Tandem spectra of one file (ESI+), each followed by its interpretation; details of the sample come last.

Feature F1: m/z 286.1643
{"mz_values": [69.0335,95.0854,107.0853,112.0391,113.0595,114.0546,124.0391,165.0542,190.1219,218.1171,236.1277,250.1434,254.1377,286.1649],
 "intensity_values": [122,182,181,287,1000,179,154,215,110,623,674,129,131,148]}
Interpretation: C14H24NO5+; most likely C14H23NO5 as [M+H]+. No structure assigned. Observed at 50 s.
Peak assignments: 69.0335: C4H5O+ | 95.0854: C7H11+ | 107.0853: C8H11+ | 112.0391: C5H6NO2+ | 113.0595: C6H9O2+ | 114.0546: C5H8NO2+ | 124.0391: C6H6NO2+ | 190.1219: C12H16NO+ (loss of C2H8O4) | 218.1171: C13H16NO2+ (loss of CH8O3) | 236.1277: C13H18NO3+ (loss of CH6O2) | 250.1434: C14H20NO3+ (loss of 2 H2O) | 254.1377: C13H20NO4+ (loss of CH4O) | 286.1649: precursor

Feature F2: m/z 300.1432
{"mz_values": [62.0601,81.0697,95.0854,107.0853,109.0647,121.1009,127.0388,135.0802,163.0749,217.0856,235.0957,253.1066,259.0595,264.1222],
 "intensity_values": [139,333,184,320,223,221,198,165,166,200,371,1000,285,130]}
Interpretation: The ion is C14H22NO6+. Observed at 44 s.
Peak assignments: 62.0601: C2H8NO+ | 81.0697: C6H9+ | 95.0854: C7H11+ | 107.0853: C8H11+ | 109.0647: C7H9O+ | 121.1009: C9H13+ | 127.0388: C6H7O3+ | 135.0802: C9H11O+ | 163.0749: C10H11O2+ | 217.0856: C13H13O3+ (loss of CH9NO3) | 235.0957: C13H15O4+ (loss of CH7NO2) | 253.1066: C13H17O5+ (loss of CH5NO) | 264.1222: C14H18NO4+ (loss of 2 H2O)

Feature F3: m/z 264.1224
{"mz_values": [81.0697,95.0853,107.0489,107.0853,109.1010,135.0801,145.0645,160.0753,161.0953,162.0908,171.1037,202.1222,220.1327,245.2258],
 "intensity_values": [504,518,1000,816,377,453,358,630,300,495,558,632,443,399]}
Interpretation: The ion is C14H18NO4+. Observed at 36 s.
Peak assignments: 81.0697: C6H9+ | 95.0853: C7H11+ | 107.0489: C7H7O+ | 107.0853: C8H11+ | 109.1010: C8H13+ | 135.0801: C9H11O+ | 145.0645: C10H9O+ | 160.0753: C10H10NO+ | 161.0953: C11H13O+ | 162.0908: C10H12NO+ | 171.1037: C12H13N+• | 202.1222: C13H16NO+ (loss of CH2O3) | 220.1327: C13H18NO2+ (loss of CO2)

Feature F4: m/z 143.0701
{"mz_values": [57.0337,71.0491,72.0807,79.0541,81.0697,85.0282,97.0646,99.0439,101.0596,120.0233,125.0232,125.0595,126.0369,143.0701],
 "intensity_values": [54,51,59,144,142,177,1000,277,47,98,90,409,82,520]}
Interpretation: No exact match. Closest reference: Phloroglucinol, Oc1cc(O)cc(O)c1 ([M+H]+ 127.0390), shifted by +16.0313 (+CH4). So [M+H]+ of C7H10O3. The scaffold is a hypothesis. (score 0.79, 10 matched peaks). Observed at 83 s.
Peak assignments: 57.0337: C3H5O+ (loss of C4H6O2) | 71.0491: C4H7O+ (loss of C3H4O2) | 85.0282: C4H5O2+ (loss of C3H6O) | 97.0646: C6H9O+ (loss of CH2O2) | 99.0439: C5H7O2+ (loss of C2H4O) | 125.0595: C7H9O2+ (loss of H2O) | 143.0701: precursor

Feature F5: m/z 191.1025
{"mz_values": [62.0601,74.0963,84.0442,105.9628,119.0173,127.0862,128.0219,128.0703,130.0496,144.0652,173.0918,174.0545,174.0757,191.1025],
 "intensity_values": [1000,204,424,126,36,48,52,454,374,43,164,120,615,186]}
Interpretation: C7H15N2O4+; most likely C7H14N2O4 as [M+H]+. No structure assigned. Class: Carboxylic acids and derivatives. Observed at 16 s.
Peak assignments: 62.0601: C2H8NO+ | 74.0963: C4H12N+ | 84.0442: C4H6NO+ | 127.0862: C6H11N2O+ (loss of CH2O2 + H2O) | 128.0703: C6H10NO2+ (loss of CH5NO2) | 130.0496: C5H8NO3+ (loss of C2H7NO) | 144.0652: C6H10NO3+ (loss of CH5NO) | 173.0918: C7H13N2O3+ (loss of H2O) | 174.0757: C7H12NO4+ (loss of NH3) | 191.1025: precursor
Structure candidates for C7H14N2O4 [M+H]+, most likely first: n5-(2-hydroxyethyl)-l-glutamine, NC(CCC(=O)NCCO)C(=O)O (23%) | 2-amino-5-(2-aminoethoxy)-5-oxopentanoic acid, NCCOC(=O)CCC(N)C(=O)O (9%) | not listed (68%)

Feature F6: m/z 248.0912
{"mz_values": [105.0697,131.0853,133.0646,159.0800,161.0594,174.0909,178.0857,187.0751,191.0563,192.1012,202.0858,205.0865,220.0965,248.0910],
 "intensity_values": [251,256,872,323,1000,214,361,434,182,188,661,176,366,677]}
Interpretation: The ion is C13H14NO4+. Observed at 53 s.
Peak assignments: 105.0697: C8H9+ | 131.0853: C10H11+ | 133.0646: C9H9O+ | 159.0800: C11H11O+ (loss of C2H3NO3) | 161.0594: C10H9O2+ (loss of C3H5NO2) | 174.0909: C11H12NO+ (loss of C2H2O3) | 178.0857: C10H12NO2+ (loss of C3H2O2) | 187.0751: C12H11O2+ (loss of CH3NO2) | 191.0563: C10H9NO3+• | 192.1012: C11H14NO2+ (loss of C2O2) | 202.0858: C12H12NO2+ (loss of CH2O2) | 220.0965: C12H14NO3+ (loss of CO) | 248.0910: precursor

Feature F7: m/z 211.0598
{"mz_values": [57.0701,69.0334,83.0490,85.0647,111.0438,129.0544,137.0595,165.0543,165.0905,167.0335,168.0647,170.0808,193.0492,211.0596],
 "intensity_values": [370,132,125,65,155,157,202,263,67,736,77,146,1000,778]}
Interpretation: The ion is C10H11O5+. Observed at 82 s.
Peak assignments: 69.0334: C4H5O+ | 83.0490: C5H7O+ | 111.0438: C6H7O2+ | 129.0544: C6H9O3+ (loss of C4H2O2) | 137.0595: C8H9O2+ (loss of C2H2O3) | 165.0543: C9H9O3+ (loss of CH2O2) | 167.0335: C8H7O4+ (loss of C2H4O) | 193.0492: C10H9O4+ (loss of H2O) | 211.0596: precursor

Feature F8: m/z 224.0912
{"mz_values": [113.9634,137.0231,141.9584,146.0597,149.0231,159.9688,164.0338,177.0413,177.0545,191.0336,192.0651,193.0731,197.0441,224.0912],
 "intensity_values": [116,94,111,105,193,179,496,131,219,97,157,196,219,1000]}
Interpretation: The ion is C11H14NO4+. Observed at 112 s.
Peak assignments: 137.0231: C7H5O3+ (loss of C4H9NO) | 146.0597: C9H8NO+ (loss of C2H6O3) | 149.0231: C8H5O3+ (loss of C3H9NO) | 164.0338: C8H6NO3+ (loss of C3H8O) | 177.0413: C9H7NO3+• | 177.0545: C10H9O3+ (loss of CH5NO) | 192.0651: C10H10NO3+ (loss of CH4O) | 193.0731: C10H11NO3+• | 224.0912: precursor

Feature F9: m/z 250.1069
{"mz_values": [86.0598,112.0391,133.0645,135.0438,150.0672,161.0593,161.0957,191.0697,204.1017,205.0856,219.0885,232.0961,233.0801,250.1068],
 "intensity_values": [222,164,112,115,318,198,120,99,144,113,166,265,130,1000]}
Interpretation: The ion is C13H16NO4+. Observed at 77 s.
Peak assignments: 86.0598: C4H8NO+ | 112.0391: C5H6NO2+ | 133.0645: C9H9O+ | 135.0438: C8H7O2+ | 150.0672: C9H10O2+• | 161.0593: C10H9O2+ (loss of C3H7NO2) | 161.0957: C11H13O+ (loss of C2H3NO3) | 191.0697: C11H11O3+ (loss of C2H5NO) | 204.1017: C12H14NO2+ (loss of CH2O2) | 205.0856: C12H13O3+ (loss of CH3NO) | 219.0885: C12H13NO3+• | 232.0961: C13H14NO3+ (loss of H2O) | 233.0801: C13H13O4+ (loss of NH3) | 250.1068: precursor

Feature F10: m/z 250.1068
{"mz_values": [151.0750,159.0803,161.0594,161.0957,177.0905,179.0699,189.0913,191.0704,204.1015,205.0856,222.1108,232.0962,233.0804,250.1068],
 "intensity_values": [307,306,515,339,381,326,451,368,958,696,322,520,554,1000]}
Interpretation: The ion is C13H16NO4+. Observed at 35 s.
Peak assignments: 151.0750: C9H11O2+ (loss of C4H5NO2) | 159.0803: C11H11O+ (loss of C2H5NO3) | 161.0594: C10H9O2+ (loss of C3H7NO2) | 161.0957: C11H13O+ (loss of C2H3NO3) | 177.0905: C11H13O2+ (loss of C2H3NO2) | 179.0699: C10H11O3+ (loss of C3H5NO) | 189.0913: C12H13O2+ (loss of CH3NO2) | 191.0704: C11H11O3+ (loss of C2H5NO) | 204.1015: C12H14NO2+ (loss of CH2O2) | 205.0856: C12H13O3+ (loss of CH3NO) | 232.0962: C13H14NO3+ (loss of H2O) | 233.0804: C13H13O4+ (loss of NH3) | 250.1068: precursor

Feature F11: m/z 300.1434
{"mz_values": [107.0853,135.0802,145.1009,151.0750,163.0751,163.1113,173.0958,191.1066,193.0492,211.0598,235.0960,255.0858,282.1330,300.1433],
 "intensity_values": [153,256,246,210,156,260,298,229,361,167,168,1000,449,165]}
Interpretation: The ion is C14H22NO6+. Observed at 97 s.
Peak assignments: 107.0853: C8H11+ | 135.0802: C9H11O+ | 145.1009: C11H13+ | 151.0750: C9H11O2+ | 163.0751: C10H11O2+ | 163.1113: C11H15O+ | 173.0958: C12H13O+ | 191.1066: C12H15O2+ | 211.0598: C10H11O5+ (loss of C4H11NO) | 235.0960: C13H15O4+ (loss of CH7NO2) | 255.0858: C12H15O6+ (loss of C2H7N) | 282.1330: C14H20NO5+ (loss of H2O) | 300.1433: precursor

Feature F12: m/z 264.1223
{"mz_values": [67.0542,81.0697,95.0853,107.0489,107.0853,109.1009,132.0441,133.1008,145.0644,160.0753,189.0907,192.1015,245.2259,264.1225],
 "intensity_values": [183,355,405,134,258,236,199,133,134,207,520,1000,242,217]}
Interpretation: The ion is C14H18NO4+. Observed at 111 s.
Peak assignments: 67.0542: C5H7+ | 81.0697: C6H9+ | 95.0853: C7H11+ | 107.0489: C7H7O+ | 107.0853: C8H11+ | 109.1009: C8H13+ | 132.0441: C8H6NO+ | 133.1008: C10H13+ | 145.0644: C10H9O+ | 160.0753: C10H10NO+ | 189.0907: C12H13O2+ (loss of C2H5NO2) | 192.1015: C11H14NO2+ (loss of C3H4O2) | 264.1225: precursor

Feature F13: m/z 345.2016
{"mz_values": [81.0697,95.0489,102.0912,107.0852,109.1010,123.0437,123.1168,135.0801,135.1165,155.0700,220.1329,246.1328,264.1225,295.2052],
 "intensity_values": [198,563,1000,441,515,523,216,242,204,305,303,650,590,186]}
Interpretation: Level 4: C16H28N2O6 | [M+H]+. Observed at 40 s.
Peak assignments: 81.0697: C6H9+ | 95.0489: C6H7O+ | 102.0912: C5H12NO+ | 107.0852: C8H11+ | 109.1010: C8H13+ | 123.0437: C7H7O2+ | 123.1168: C9H15+ | 135.0801: C9H11O+ | 135.1165: C10H15+ | 155.0700: C8H11O3+ | 220.1329: C13H18NO2+ | 246.1328: C11H20NO5+ (loss of C5H9NO) | 264.1225: C14H18NO4+ (loss of C2H11NO2)

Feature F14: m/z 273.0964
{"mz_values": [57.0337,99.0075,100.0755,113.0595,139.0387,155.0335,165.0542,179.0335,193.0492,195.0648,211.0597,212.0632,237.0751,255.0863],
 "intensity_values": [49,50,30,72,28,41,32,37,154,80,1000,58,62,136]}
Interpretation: C12H17O7+; most likely C12H16O7 as [M+H]+. No structure assigned. Observed at 29 s.
Peak assignments: 57.0337: C3H5O+ | 99.0075: C4H3O3+ | 113.0595: C6H9O2+ | 155.0335: C7H7O4+ | 193.0492: C10H9O4+ (loss of C2H8O3) | 195.0648: C10H11O4+ (loss of C2H6O3) | 211.0597: C10H11O5+ (loss of C2H6O2) | 237.0751: C12H13O5+ (loss of 2 H2O) | 255.0863: C12H15O6+ (loss of H2O)
Structure candidates for C12H16O7 [M+H]+, most likely first: CC(O)C(O)c1cc2c(c(=O)o1)C(O)C(O)C(C)O2 (in silico) (13%) | not listed (87%)

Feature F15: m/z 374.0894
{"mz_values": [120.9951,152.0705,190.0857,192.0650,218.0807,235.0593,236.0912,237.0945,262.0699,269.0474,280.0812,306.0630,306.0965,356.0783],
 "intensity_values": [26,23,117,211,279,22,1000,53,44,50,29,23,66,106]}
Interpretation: Ion C15H20NO8S+; neutral C15H19NO8S, RDBE 7; structure open. Observed at 106 s.
Peak assignments: 190.0857: C11H12NO2+ | 192.0650: C10H10NO3+ | 218.0807: C12H12NO3+ | 236.0912: C12H14NO4+ | 262.0699: C13H12NO5+ | 269.0474: C12H13O5S+ | 306.0965: C15H16NO6+ (loss of H4O2S) | 356.0783: C15H18NO7S+ (loss of H2O)

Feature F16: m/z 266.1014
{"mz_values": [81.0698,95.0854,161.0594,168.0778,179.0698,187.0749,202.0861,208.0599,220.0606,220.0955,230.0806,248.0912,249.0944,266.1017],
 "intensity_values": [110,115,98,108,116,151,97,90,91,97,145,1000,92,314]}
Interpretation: C13H16NO5+; most likely C13H15NO5 as [M+H]+. No structure assigned. Observed at 103 s.
Peak assignments: 81.0698: C6H9+ | 95.0854: C7H11+ | 161.0594: C10H9O2+ | 168.0778: C9H12O3+• | 179.0698: C10H11O3+ (loss of C3H5NO2) | 187.0749: C12H11O2+ (loss of CH5NO3) | 202.0861: C12H12NO2+ (loss of CH2O2 + H2O) | 208.0599: C10H10NO4+ (loss of C3H6O) | 220.0606: C11H10NO4+ (loss of C2H6O) | 220.0955: C12H14NO3+ (loss of CH2O2) | 230.0806: C13H12NO3+ (loss of 2 H2O) | 248.0912: C13H14NO4+ (loss of H2O) | 266.1017: precursor
Structure candidates for C13H15NO5 [M+H]+, most likely first: CC12C=CC3(O1)C(C(=O)N1CCCOC13)C2C(=O)O (5%) | Pyranterrone F, CCCC=Cc1oc2c(c(=O)c1O)C(=O)NC2CO (5%) | not listed (90%)

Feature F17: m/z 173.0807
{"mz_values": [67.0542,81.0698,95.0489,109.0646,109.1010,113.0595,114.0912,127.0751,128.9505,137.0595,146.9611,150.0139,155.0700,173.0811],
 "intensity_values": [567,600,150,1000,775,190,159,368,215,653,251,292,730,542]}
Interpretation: The ion is C8H13O4+. Observed at 29 s.
Peak assignments: 67.0542: C5H7+ | 81.0698: C6H9+ (loss of C2H4O4) | 95.0489: C6H7O+ (loss of C2H6O3) | 109.0646: C7H9O+ (loss of CH2O2 + H2O) | 113.0595: C6H9O2+ (loss of C2H4O2) | 127.0751: C7H11O2+ (loss of CH2O2) | 137.0595: C8H9O2+ (loss of 2 H2O) | 155.0700: C8H11O3+ (loss of H2O) | 173.0811: precursor

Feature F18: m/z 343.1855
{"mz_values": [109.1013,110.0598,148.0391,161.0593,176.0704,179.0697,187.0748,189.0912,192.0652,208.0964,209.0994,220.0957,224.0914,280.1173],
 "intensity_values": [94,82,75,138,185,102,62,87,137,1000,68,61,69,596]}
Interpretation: C16H27N2O6+; most likely C16H23NO6 as [M+NH4]+. No structure assigned. Observed at 79 s.
Peak assignments: 109.1013: C8H13+ | 110.0598: C6H8NO+ | 148.0391: C8H6NO2+ | 161.0593: C10H9O2+ | 176.0704: C10H10NO2+ | 179.0697: C10H11O3+ | 187.0748: C12H11O2+ | 208.0964: C11H14NO3+ | 224.0914: C11H14NO4+ | 280.1173: C14H18NO5+ (loss of C2H9NO)

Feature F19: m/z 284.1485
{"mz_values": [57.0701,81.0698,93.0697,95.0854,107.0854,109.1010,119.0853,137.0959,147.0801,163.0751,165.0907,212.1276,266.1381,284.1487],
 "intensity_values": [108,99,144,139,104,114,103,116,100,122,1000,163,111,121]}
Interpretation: The ion is C14H22NO5+. Observed at 77 s.
Peak assignments: 57.0701: C4H9+ | 81.0698: C6H9+ | 93.0697: C7H9+ | 95.0854: C7H11+ | 107.0854: C8H11+ | 109.1010: C8H13+ | 119.0853: C9H11+ | 137.0959: C9H13O+ | 147.0801: C10H11O+ | 163.0751: C10H11O2+ | 165.0907: C10H13O2+ | 212.1276: C11H18NO3+ (loss of C3H4O2) | 266.1381: C14H20NO4+ (loss of H2O) | 284.1487: precursor

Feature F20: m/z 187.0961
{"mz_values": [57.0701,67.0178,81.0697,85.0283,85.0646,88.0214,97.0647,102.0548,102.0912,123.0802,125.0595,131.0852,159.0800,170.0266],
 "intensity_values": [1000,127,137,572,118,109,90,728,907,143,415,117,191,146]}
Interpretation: C9H15O4+; most likely C9H14O4 as [M+H]+. No structure assigned. Observed at 104 s.
Peak assignments: 57.0701: C4H9+ | 67.0178: C4H3O+ | 81.0697: C6H9+ | 85.0283: C4H5O2+ | 85.0646: C5H9O+ | 97.0647: C6H9O+ (loss of C3H6O3) | 123.0802: C8H11O+ (loss of CH2O2 + H2O) | 125.0595: C7H9O2+ (loss of C2H6O2)

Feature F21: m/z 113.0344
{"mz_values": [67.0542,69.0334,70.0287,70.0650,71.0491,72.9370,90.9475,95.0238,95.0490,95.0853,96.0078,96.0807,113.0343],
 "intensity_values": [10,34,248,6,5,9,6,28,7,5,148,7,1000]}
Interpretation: C4H4N2O2, seen as [M+H]+. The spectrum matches Uracil, O=c1cc[nH]c(=O)[nH]1 (MSI level 2). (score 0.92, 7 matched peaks). Observed at 15 s.
Peak assignments: 70.0287: C3H4NO+ (loss of HNCO) | 95.0238: C4H3N2O+ (loss of H2O) | 96.0078: C4H2NO2+ (loss of NH3) | 113.0343: precursor

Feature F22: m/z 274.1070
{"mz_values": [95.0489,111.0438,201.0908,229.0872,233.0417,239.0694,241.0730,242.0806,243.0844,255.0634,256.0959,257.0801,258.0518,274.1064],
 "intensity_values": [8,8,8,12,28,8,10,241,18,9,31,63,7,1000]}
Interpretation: The ion is C15H16NO4+. Observed at 78 s.
Peak assignments: 242.0806: C14H12NO3+ (loss of CH4O) | 256.0959: C15H14NO3+ (loss of H2O) | 257.0801: C15H13O4+ (loss of NH3) | 274.1064: precursor

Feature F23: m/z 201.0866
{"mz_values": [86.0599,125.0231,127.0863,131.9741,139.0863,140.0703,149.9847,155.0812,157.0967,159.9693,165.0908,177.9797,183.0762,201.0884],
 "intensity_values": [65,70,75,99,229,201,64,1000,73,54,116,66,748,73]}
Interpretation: C8H13N2O4+; most likely C8H12N2O4 as [M+H]+. No structure assigned. Observed at 34 s.
Peak assignments: 86.0599: C4H8NO+ | 125.0231: C6H5O3+ (loss of C2H8N2O) | 127.0863: C6H11N2O+ (loss of C2H2O3) | 139.0863: C7H11N2O+ (loss of CH2O3) | 140.0703: C7H10NO2+ (loss of CH3NO2) | 155.0812: C7H11N2O2+ (loss of CH2O2) | 157.0967: C7H13N2O2+ (loss of CO2) | 183.0762: C8H11N2O3+ (loss of H2O) | 201.0884: precursor

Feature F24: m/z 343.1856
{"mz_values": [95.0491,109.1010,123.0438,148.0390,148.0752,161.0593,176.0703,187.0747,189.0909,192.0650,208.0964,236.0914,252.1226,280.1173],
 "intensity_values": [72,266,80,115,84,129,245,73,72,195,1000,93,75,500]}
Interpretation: C16H27N2O6+; most likely C16H23NO6 as [M+NH4]+. No structure assigned. Observed at 51 s.
Peak assignments: 95.0491: C6H7O+ | 109.1010: C8H13+ | 123.0438: C7H7O2+ | 148.0390: C8H6NO2+ | 148.0752: C9H10NO+ | 161.0593: C10H9O2+ | 176.0703: C10H10NO2+ | 187.0747: C12H11O2+ | 208.0964: C11H14NO3+ | 252.1226: C13H18NO4+ (loss of C3H9NO2) | 280.1173: C14H18NO5+ (loss of C2H9NO)

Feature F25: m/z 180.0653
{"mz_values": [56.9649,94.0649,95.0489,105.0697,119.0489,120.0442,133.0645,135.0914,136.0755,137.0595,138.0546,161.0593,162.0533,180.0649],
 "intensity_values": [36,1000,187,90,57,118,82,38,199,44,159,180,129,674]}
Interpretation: The ion is C9H10NO3+. Observed at 119 s.
Peak assignments: 94.0649: C6H8N+ (loss of C3H2O3) | 95.0489: C6H7O+ (loss of C3H3NO2) | 105.0697: C8H9+ (loss of CHNO3) | 119.0489: C8H7O+ (loss of CH3NO2) | 120.0442: C7H6NO+ (loss of C2H4O2) | 136.0755: C8H10NO+ (loss of CO2) | 137.0595: C8H9O2+ (loss of HNCO) | 138.0546: C7H8NO2+ (loss of C2H2O) | 180.0649: precursor

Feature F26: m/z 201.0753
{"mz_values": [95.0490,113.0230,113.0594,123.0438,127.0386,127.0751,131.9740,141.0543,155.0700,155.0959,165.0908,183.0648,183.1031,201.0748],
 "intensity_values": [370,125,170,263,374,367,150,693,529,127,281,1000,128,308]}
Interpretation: C9H13O5+; most likely C9H12O5 as [M+H]+. No structure assigned. Observed at 55 s.
Peak assignments: 95.0490: C6H7O+ | 113.0230: C5H5O3+ (loss of C4H8O2) | 113.0594: C6H9O2+ (loss of C3H4O3) | 123.0438: C7H7O2+ (loss of C2H6O3) | 127.0386: C6H7O3+ (loss of C3H6O2) | 127.0751: C7H11O2+ (loss of C2H2O3) | 141.0543: C7H9O3+ (loss of C2H4O2) | 155.0700: C8H11O3+ (loss of CH2O2) | 183.0648: C9H11O4+ (loss of H2O) | 201.0748: precursor

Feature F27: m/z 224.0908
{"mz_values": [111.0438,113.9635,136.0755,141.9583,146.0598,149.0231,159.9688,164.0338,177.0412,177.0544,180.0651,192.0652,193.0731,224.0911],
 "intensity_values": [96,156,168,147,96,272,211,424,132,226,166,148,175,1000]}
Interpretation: The ion is C11H14NO4+. Observed at 53 s.
Peak assignments: 111.0438: C6H7O2+ | 136.0755: C8H10NO+ (loss of C3H4O3) | 146.0598: C9H8NO+ (loss of C2H6O3) | 149.0231: C8H5O3+ (loss of C3H9NO) | 164.0338: C8H6NO3+ (loss of C3H8O) | 177.0412: C9H7NO3+• | 177.0544: C10H9O3+ (loss of CH5NO) | 180.0651: C9H10NO3+ (loss of C2H4O) | 192.0652: C10H10NO3+ (loss of CH4O) | 193.0731: C10H11NO3+• | 224.0911: precursor

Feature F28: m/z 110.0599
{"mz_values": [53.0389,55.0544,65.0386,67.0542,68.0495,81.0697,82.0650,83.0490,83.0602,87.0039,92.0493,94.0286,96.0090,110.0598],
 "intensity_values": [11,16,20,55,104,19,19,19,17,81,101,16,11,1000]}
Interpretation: The ion is C6H8NO+. Observed at 18 s.
Peak assignments: 53.0389: C4H5+ (loss of C2H3NO) | 55.0544: C4H7+ (loss of C2HNO) | 65.0386: C5H5+ (loss of CH3NO) | 67.0542: C5H7+ (loss of HNCO) | 68.0495: C4H6N+ (loss of C2H2O) | 82.0650: C5H8N+ (loss of CO) | 83.0490: C5H7O+ (loss of HCN) | 92.0493: C6H6N+ (loss of H2O) | 94.0286: C5H4NO+ (loss of CH4) | 110.0598: precursor

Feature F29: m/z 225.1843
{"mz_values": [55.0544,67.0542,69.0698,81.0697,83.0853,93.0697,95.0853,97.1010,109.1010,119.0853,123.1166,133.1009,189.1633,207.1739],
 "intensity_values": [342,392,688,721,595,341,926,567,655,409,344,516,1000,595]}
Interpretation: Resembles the [M+H-H2O]+ spectrum of 16-hydroxypalmitic acid (O=C(O)CCCCCCCCCCCCCCCO, m/z 255.2319); the precursor differs by -C2H6. Ion formula C14H25O2+. Treat the relationship as a lead only. Observed at 9 s.
Peak assignments: 55.0544: C4H7+ | 67.0542: C5H7+ | 69.0698: C5H9+ | 81.0697: C6H9+ | 83.0853: C6H11+ | 93.0697: C7H9+ | 95.0853: C7H11+ | 97.1010: C7H13+ | 109.1010: C8H13+ | 119.0853: C9H11+ | 123.1166: C9H15+ | 189.1633: C14H21+ (loss of 2 H2O) | 207.1739: C14H23O+ (loss of H2O)

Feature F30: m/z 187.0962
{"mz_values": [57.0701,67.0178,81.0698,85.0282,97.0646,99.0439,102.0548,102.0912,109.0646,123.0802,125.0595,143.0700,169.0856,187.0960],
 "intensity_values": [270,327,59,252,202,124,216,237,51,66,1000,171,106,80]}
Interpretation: C9H15O4+; most likely C9H14O4 as [M+H]+. No structure assigned. Observed at 80 s.
Peak assignments: 57.0701: C4H9+ | 67.0178: C4H3O+ | 81.0698: C6H9+ | 85.0282: C4H5O2+ | 97.0646: C6H9O+ (loss of C3H6O3) | 99.0439: C5H7O2+ (loss of C4H8O2) | 109.0646: C7H9O+ (loss of C2H6O3) | 123.0802: C8H11O+ (loss of CH2O2 + H2O) | 125.0595: C7H9O2+ (loss of C2H6O2) | 143.0700: C7H11O3+ (loss of C2H4O) | 169.0856: C9H13O3+ (loss of H2O) | 187.0960: precursor

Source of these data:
Sample origin: Alternaria
Instrument: Q Exactive
Preparation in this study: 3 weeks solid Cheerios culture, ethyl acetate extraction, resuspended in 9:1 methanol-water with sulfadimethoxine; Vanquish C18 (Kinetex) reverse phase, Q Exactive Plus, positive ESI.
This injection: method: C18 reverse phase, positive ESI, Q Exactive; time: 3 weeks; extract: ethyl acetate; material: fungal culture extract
Data set: Chemical and Genetic Fungal Diversity
Tags: LCMS, ALTERNARIA
